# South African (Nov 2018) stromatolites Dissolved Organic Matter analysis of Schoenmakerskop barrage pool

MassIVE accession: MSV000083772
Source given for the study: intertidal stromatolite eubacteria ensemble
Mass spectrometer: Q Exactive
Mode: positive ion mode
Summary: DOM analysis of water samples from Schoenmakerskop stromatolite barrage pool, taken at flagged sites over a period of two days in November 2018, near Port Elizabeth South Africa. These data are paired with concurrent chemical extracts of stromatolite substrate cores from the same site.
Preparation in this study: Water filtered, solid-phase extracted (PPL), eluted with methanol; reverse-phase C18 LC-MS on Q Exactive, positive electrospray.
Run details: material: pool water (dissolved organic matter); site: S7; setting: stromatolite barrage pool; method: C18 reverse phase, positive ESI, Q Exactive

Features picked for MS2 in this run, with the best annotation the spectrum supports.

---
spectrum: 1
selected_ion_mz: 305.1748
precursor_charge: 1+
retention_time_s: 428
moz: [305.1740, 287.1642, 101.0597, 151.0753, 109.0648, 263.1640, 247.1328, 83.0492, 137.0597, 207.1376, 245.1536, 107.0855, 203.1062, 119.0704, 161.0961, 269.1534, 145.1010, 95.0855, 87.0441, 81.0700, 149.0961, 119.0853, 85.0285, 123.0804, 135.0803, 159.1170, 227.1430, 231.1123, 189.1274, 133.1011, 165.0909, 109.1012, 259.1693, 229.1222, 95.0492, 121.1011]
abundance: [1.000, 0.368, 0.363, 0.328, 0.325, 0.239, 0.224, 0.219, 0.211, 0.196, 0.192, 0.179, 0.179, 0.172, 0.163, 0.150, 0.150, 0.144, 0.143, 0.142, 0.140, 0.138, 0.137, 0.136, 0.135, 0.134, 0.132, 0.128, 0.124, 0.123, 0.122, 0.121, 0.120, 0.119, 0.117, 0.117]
assignment: ["C18H25O4+ precursor", "C18H23O3+ (loss of H2O)", "C5H9O2+", "C9H11O2+", "C7H9O+", "C16H23O3+ (loss of C2H2O)", "C15H19O3+ (loss of C3H6O)", "C5H7O+", "C8H9O2+", "C13H19O2+ (loss of C5H6O2)", "C16H21O2+ (loss of C2H4O2)", "C8H11+", "C13H15O2+", "C5H11O3+", "C11H13O+", "C18H21O2+ (loss of 2 H2O)", null, "C7H11+", "C4H7O2+", "C6H9+", "C10H13O+", "C9H11+", "C4H5O2+", null, "C9H11O+", "C12H15+", "C16H19O+ (loss of C2H6O3)", null, "C13H17O+", null, "C10H13O2+", "C8H13+", "C17H23O2+ (loss of CH2O2)", "C15H17O2+ (loss of C3H8O2)", "C6H7O+", null]
-> Ion formula C18H25O4+; adduct and structure open.

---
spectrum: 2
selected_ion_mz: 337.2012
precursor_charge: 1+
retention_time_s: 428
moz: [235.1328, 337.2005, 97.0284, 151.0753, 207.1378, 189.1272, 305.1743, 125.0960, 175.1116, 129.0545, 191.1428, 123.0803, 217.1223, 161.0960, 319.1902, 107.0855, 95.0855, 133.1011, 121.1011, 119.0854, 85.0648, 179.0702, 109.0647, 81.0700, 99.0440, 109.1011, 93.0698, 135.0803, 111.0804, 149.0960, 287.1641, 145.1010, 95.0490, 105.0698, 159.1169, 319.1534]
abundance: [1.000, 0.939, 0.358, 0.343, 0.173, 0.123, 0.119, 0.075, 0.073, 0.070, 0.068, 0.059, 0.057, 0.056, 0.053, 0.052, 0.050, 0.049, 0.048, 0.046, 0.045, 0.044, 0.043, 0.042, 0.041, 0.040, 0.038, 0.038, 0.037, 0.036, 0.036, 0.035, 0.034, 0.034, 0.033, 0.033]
assignment: ["C14H19O3+", "C19H29O5+ precursor", "C5H5O2+", "C9H11O2+", "C13H19O2+", "C13H17O+", "C18H25O4+ (loss of CH4O)", "C8H13O+", "C12H15O+", "C6H9O3+", "C13H19O+", null, "C14H17O2+", "C11H13O+", "C19H27O4+ (loss of H2O)", "C8H11+", "C7H11+", null, null, "C9H11+", "C5H9O+", "C10H11O3+", "C7H9O+", "C6H9+", "C5H7O2+", null, null, null, null, null, null, null, null, null, null, null]
-> Ion formula C19H29O5+; adduct and structure open.

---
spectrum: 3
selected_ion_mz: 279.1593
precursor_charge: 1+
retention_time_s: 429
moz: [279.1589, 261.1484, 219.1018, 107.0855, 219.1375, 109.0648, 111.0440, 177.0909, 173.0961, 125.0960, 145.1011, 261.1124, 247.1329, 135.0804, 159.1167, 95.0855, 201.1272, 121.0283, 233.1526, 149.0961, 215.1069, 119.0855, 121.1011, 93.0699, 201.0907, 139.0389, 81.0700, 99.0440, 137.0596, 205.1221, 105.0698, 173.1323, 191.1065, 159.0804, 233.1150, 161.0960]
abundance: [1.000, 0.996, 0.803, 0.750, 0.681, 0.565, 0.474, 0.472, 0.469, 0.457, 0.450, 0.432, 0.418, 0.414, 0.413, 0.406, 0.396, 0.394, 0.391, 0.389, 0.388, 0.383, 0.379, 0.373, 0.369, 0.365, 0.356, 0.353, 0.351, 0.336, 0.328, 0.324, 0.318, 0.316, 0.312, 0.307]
assignment: ["C16H23O4+ precursor", "C16H21O3+ (loss of H2O)", "C13H15O3+ (loss of C3H8O)", "C8H11+", "C14H19O2+ (loss of C2H4O2)", "C7H9O+", "C6H7O2+", "C11H13O2+", "C12H13O+", "C8H13O+", null, null, "C15H19O3+ (loss of CH4O)", "C9H11O+", "C12H15+", "C7H11+", "C14H17O+ (loss of C2H6O3)", "C7H5O2+", "C15H21O2+ (loss of CH2O2)", "C10H13O+", "C14H15O2+ (loss of C2H8O2)", "C9H11+", null, "C7H9+", "C13H13O2+ (loss of C3H10O2)", "C7H7O3+", "C6H9+", "C5H7O2+", "C8H9O2+", "C13H17O2+ (loss of C3H6O2)", "C8H9+", "C13H17+", "C12H15O2+ (loss of C4H8O2)", "C11H11O+", null, "C11H13O+"]
-> Ion formula C16H23O4+; adduct and structure open.

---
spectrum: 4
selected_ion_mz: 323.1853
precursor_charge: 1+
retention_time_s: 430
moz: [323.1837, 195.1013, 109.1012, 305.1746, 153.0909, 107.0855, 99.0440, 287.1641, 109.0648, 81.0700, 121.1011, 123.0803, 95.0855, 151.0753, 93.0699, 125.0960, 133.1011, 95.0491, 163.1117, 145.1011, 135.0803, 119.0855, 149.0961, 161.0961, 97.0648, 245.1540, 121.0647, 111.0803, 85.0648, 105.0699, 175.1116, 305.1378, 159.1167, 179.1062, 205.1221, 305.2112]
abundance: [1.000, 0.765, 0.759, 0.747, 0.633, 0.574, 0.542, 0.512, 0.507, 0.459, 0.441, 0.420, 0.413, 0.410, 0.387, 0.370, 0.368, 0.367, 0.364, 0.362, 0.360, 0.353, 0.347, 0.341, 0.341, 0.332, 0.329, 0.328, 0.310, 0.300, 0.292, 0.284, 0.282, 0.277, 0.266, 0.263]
assignment: ["C18H27O5+ precursor", "C11H15O3+", "C8H13+", "C18H25O4+ (loss of H2O)", "C9H13O2+", "C8H11+", "C5H7O2+", "C18H23O3+ (loss of 2 H2O)", "C7H9O+", "C6H9+", null, null, "C7H11+", "C9H11O2+", "C7H9+", "C8H13O+", null, "C6H7O+", "C11H15O+", null, "C9H11O+", "C9H11+", "C10H13O+", "C11H13O+", "C6H9O+", "C16H21O2+ (loss of C2H6O3)", "C8H9O+", "C7H11O+", "C5H9O+", "C8H9+", "C12H15O+", null, "C12H15+", "C11H15O2+", "C13H17O2+", null]
-> Ion formula C18H27O5+; adduct and structure open.

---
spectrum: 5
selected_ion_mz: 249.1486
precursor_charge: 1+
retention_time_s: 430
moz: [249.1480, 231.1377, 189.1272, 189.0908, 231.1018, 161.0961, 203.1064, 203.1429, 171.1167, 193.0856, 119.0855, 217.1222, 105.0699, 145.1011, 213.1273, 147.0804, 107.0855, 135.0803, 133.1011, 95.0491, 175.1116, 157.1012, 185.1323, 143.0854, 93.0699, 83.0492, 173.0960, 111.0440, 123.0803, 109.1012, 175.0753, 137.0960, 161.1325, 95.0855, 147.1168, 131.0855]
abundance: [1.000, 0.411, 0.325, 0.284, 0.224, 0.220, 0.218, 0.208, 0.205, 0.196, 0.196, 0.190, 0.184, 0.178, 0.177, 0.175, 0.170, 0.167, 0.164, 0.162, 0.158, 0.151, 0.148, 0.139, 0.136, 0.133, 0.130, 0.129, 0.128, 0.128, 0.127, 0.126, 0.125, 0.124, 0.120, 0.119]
assignment: ["C15H21O3+ precursor", "C15H19O2+ (loss of H2O)", "C13H17O+ (loss of C2H4O2)", "C12H13O2+ (loss of C3H8O)", null, "C11H13O+ (loss of C4H8O2)", "C13H15O2+ (loss of C2H6O)", "C14H19O+ (loss of CH2O2)", "C13H15+ (loss of C2H6O3)", "C11H13O3+ (loss of C4H8)", "C9H11+", "C14H17O2+ (loss of CH4O)", "C8H9+", null, "C15H17O+ (loss of 2 H2O)", "C10H11O+", "C8H11+", "C9H11O+", null, "C6H7O+", "C12H15O+ (loss of C3H6O2)", "C12H13+ (loss of C3H8O3)", "C14H17+ (loss of CH2O2 + H2O)", "C11H11+", "C7H9+", "C5H7O+", "C12H13O+ (loss of C3H8O2)", "C6H7O2+", null, "C8H13+", "C11H11O2+ (loss of C4H10O)", "C9H13O+", "C12H17+ (loss of C3H4O3)", "C7H11+", "C11H15+", "C10H11+"]
-> Likely formula C15H20O3 ([M+H]+, ion C15H21O3+).
Chance of each structure for C15H20O3 [M+H]+: parthenolide, C=C1C(=O)OC2C1CCC(C)=CCCC1(C)OC21, p=16% | Tamaulipin A, C=C1C(=O)OC2C=C(C)CC(O)C=C(C)CCC12, p=5% | Glechomafuran, Cc1coc2c1CC1OC1(C)CCC1OC1(C)C2, p=4% | other, p=75%
